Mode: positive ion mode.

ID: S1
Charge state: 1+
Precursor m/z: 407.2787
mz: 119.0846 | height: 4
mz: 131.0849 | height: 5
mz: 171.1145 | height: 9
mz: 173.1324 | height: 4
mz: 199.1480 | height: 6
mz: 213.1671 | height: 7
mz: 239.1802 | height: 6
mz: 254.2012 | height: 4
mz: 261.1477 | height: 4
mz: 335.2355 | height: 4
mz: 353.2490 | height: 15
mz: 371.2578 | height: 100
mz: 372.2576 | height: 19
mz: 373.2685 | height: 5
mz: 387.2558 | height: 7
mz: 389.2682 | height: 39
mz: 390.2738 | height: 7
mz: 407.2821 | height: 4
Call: Composition C24H39O5+; not identified further. Likely class: Steroids and steroid derivatives. RT = 261 s.
Annotated peaks: 131.0849: C10H11+; 173.1324: C13H17+; 199.1480: C15H19+; 371.2578: C24H35O3+ (loss of 2 H2O); 389.2682: C24H37O4+ (loss of H2O); 407.2821: C24H39O5+ precursor

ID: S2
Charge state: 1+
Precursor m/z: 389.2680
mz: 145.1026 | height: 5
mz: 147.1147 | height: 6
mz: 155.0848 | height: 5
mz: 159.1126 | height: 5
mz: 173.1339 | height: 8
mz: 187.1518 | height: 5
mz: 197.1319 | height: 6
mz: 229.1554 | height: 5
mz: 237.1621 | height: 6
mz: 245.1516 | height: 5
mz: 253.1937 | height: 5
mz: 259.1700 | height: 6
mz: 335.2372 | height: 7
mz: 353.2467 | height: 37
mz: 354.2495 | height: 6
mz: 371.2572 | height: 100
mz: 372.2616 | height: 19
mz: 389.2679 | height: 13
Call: Composition C24H37O4+; not identified further. May be an in-source fragment. RT = 255 s.
Annotated peaks: 155.0848: C12H11+; 197.1319: C15H17+; 245.1516: C16H21O2+; 253.1937: C19H25+; 335.2372: C24H31O+ (loss of 3 H2O); 353.2467: C24H33O2+ (loss of 2 H2O); 371.2572: C24H35O3+ (loss of H2O); 389.2679: C24H37O4+ precursor

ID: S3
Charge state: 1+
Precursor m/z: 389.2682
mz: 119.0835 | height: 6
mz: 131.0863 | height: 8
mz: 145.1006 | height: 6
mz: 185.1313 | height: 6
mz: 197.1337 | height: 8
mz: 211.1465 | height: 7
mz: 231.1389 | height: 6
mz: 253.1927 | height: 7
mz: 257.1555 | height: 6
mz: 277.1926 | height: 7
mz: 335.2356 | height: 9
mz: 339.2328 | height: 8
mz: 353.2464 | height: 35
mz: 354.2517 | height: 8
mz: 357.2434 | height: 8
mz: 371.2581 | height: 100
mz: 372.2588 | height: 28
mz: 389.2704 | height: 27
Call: Composition C24H37O4+; not identified further. May be an in-source fragment. RT = 256 s.
Annotated peaks: 145.1006: C11H13+; 185.1313: C14H17+; 211.1465: C16H19+; 253.1927: C19H25+; 277.1926: C21H25+; 335.2356: C24H31O+ (loss of 3 H2O); 353.2464: C24H33O2+ (loss of 2 H2O); 371.2581: C24H35O3+ (loss of H2O); 389.2704: C24H37O4+ precursor

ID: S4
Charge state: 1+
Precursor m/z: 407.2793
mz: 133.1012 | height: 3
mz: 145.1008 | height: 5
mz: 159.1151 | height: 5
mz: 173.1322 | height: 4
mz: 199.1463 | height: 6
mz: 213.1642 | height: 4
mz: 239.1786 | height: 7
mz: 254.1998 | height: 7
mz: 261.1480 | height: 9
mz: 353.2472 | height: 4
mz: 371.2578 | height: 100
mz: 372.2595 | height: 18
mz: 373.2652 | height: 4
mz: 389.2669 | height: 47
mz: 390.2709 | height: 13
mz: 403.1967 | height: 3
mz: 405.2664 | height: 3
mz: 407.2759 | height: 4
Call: Composition C24H39O5+; not identified further. RT = 260 s.
Annotated peaks: 145.1008: C11H13+; 159.1151: C12H15+; 199.1463: C15H19+; 261.1480: C16H21O3+; 371.2578: C24H35O3+ (loss of 2 H2O); 389.2669: C24H37O4+ (loss of H2O); 407.2759: C24H39O5+ precursor

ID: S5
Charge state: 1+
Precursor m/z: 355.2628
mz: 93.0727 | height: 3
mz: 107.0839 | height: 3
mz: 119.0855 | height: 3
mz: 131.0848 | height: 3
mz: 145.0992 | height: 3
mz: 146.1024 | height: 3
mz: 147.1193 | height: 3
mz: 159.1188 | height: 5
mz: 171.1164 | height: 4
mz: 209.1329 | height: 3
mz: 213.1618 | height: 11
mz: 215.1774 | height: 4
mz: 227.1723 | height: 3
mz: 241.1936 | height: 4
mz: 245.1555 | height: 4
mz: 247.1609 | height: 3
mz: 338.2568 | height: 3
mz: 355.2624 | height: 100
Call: Composition C24H35O2+; not identified further. RT = 263 s.
Annotated peaks: 107.0839: C8H11+; 119.0855: C9H11+; 131.0848: C10H11+; 171.1164: C13H15+; 209.1329: C16H17+; 213.1618: C16H21+; 215.1774: C16H23+; 241.1936: C18H25+; 338.2568: C24H34O+•; 355.2624: C24H35O2+ precursor

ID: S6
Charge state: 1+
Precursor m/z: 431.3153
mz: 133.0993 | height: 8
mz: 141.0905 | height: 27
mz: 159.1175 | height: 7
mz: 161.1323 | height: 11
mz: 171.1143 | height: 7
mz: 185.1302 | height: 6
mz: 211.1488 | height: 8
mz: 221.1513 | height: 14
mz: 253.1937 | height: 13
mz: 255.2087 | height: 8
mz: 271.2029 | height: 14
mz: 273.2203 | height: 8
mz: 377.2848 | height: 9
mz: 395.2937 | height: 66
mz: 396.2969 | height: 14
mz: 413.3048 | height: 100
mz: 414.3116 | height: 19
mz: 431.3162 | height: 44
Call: Composition C27H43O4+; not identified further. RT = 251 s.
Annotated peaks: 141.0905: C8H13O2+; 161.1323: C12H17+; 221.1513: C14H21O2+; 253.1937: C19H25+; 255.2087: C19H27+; 271.2029: C19H27O+; 273.2203: C19H29O+; 377.2848: C27H37O+ (loss of 3 H2O); 395.2937: C27H39O2+ (loss of 2 H2O); 413.3048: C27H41O3+ (loss of H2O); 414.3116: C27H42O3+•; 431.3162: C27H43O4+ precursor

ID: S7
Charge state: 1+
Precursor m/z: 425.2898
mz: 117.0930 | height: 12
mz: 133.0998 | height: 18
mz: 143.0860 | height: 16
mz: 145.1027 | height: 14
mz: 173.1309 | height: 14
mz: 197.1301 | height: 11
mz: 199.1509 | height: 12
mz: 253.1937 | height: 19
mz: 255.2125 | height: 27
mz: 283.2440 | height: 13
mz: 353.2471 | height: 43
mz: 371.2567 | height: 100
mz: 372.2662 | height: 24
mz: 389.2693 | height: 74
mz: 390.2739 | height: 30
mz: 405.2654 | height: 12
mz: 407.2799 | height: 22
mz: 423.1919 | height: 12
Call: Composition C24H41O6+; not identified further. RT = 258 s.
Annotated peaks: 133.0998: C10H13+; 173.1309: C13H17+; 353.2471: C24H33O2+ (loss of H8O4); 371.2567: C24H35O3+ (loss of 3 H2O); 372.2662: C24H36O3+•; 389.2693: C24H37O4+ (loss of 2 H2O); 407.2799: C24H39O5+ (loss of H2O)

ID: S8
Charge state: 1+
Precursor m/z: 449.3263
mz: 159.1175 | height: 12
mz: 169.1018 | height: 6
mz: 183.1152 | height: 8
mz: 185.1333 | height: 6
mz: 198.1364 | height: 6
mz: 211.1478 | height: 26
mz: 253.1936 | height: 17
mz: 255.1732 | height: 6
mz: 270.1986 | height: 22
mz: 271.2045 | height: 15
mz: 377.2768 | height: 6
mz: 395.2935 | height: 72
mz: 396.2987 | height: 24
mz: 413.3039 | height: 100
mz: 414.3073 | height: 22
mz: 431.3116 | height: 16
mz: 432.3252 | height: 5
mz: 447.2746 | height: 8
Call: Composition C27H45O5+; not identified further. RT = 251 s.
Annotated peaks: 183.1152: C14H15+; 211.1478: C16H19+; 271.2045: C19H27O+; 395.2935: C27H39O2+ (loss of 3 H2O); 413.3039: C27H41O3+ (loss of 2 H2O); 431.3116: C27H43O4+ (loss of H2O)
Possible structures for C27H46O6 [M+H-H2O]+ (probability): 10% CC(CCCC(C)C1C(O)CC2C3C(O)CC4CC(O)CCC4(C)C3CC(O)C21C)C(=O)O; 90% none of these

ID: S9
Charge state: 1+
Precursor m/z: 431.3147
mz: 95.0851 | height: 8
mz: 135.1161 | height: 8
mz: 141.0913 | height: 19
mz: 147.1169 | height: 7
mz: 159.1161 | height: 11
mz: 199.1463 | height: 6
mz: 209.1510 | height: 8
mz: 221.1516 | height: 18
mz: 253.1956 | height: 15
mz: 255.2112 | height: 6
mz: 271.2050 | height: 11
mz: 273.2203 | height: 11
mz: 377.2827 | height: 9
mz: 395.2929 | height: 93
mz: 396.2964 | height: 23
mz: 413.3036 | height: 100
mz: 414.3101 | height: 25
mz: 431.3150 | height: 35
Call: Composition C27H43O4+; not identified further. RT = 252 s.
Annotated peaks: 95.0851: C7H11+; 135.1161: C10H15+; 141.0913: C8H13O2+; 147.1169: C11H15+; 159.1161: C12H15+; 199.1463: C15H19+; 221.1516: C14H21O2+; 253.1956: C19H25+; 255.2112: C19H27+; 271.2050: C19H27O+; 273.2203: C19H29O+; 377.2827: C27H37O+ (loss of 3 H2O); 395.2929: C27H39O2+ (loss of 2 H2O); 413.3036: C27H41O3+ (loss of H2O); 414.3101: C27H42O3+•; 431.3150: C27H43O4+ precursor

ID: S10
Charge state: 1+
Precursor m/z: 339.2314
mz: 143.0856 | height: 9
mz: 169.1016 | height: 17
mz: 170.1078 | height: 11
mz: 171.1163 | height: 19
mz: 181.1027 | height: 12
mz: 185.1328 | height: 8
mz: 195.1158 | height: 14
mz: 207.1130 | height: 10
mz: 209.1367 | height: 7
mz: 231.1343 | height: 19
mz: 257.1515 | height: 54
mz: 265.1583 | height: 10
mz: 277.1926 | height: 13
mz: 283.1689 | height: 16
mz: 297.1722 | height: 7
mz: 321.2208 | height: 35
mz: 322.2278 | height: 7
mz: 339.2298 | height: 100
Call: Composition C23H31O2+; not identified further. RT = 258 s.
Annotated peaks: 143.0856: C11H11+; 170.1078: C13H14+•; 171.1163: C13H15+; 185.1328: C14H17+; 195.1158: C15H15+; 257.1515: C17H21O2+ (loss of C6H10); 265.1583: C19H21O+ (loss of C4H10O); 277.1926: C21H25+ (loss of C2H6O2); 283.1689: C19H23O2+ (loss of C4H8); 321.2208: C23H29O+ (loss of H2O); 322.2278: C23H30O+•; 339.2298: C23H31O2+ precursor

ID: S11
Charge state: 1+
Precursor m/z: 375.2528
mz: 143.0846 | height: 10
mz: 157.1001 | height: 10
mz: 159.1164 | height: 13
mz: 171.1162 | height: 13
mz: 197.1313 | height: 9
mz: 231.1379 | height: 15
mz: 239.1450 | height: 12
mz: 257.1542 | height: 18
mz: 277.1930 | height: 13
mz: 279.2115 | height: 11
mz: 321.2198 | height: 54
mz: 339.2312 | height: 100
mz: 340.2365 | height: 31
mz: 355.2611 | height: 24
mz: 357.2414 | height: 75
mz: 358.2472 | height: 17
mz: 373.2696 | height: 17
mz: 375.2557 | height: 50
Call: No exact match. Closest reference: 3alpha,6beta,7beta,12alpha-Tetrahydroxy-5beta-cholan-24-oic Acid, CC(CCC(=O)O)C1CCC2C3C(O)C(O)C4CC(O)CCC4(C)C3CC(O)C12C ([M+H-2H2O]+ 389.2686), shifted by -14.0157 (-CH2). Ion formula C23H35O4+. The scaffold is a hypothesis. RT = 256 s.
Annotated peaks: 143.0846: C11H11+; 157.1001: C12H13+; 159.1164: C12H15+; 171.1162: C13H15+; 197.1313: C15H17+; 231.1379: C15H19O2+; 321.2198: C23H29O+ (loss of 3 H2O); 339.2312: C23H31O2+ (loss of 2 H2O); 357.2414: C23H33O3+ (loss of H2O); 375.2557: C23H35O4+ precursor

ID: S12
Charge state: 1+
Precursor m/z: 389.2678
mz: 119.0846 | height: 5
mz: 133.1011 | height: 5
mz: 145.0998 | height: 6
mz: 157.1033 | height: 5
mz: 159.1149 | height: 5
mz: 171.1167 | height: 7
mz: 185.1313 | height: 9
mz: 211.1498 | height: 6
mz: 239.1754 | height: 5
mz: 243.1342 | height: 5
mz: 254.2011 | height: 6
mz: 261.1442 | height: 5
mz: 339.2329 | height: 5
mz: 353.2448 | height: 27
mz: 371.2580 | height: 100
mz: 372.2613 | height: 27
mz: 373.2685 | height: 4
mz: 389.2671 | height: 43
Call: Composition C24H37O4+; not identified further. May be an in-source fragment. RT = 258 s.
Annotated peaks: 119.0846: C9H11+; 133.1011: C10H13+; 145.0998: C11H13+; 171.1167: C13H15+; 185.1313: C14H17+; 353.2448: C24H33O2+ (loss of 2 H2O); 371.2580: C24H35O3+ (loss of H2O); 389.2671: C24H37O4+ precursor

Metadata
Species: Mus musculus
Mass spectrometer: Bruker impact HD (Q-TOF)
Study design: Metabolomics of maternal and fetal tissues and biofluids in a mouse maternal immune stimulation (MIA) model at embryonic day 17.5. Dams were injected with saline or poly(I:C), and many organs were sampled to study the fetomaternal metabolome and the microbiome's role.
Preparation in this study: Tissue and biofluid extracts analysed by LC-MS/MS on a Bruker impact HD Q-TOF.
Treatment: saline (vehicle control)
Material: feces
Time: embryonic day 17.5
Project: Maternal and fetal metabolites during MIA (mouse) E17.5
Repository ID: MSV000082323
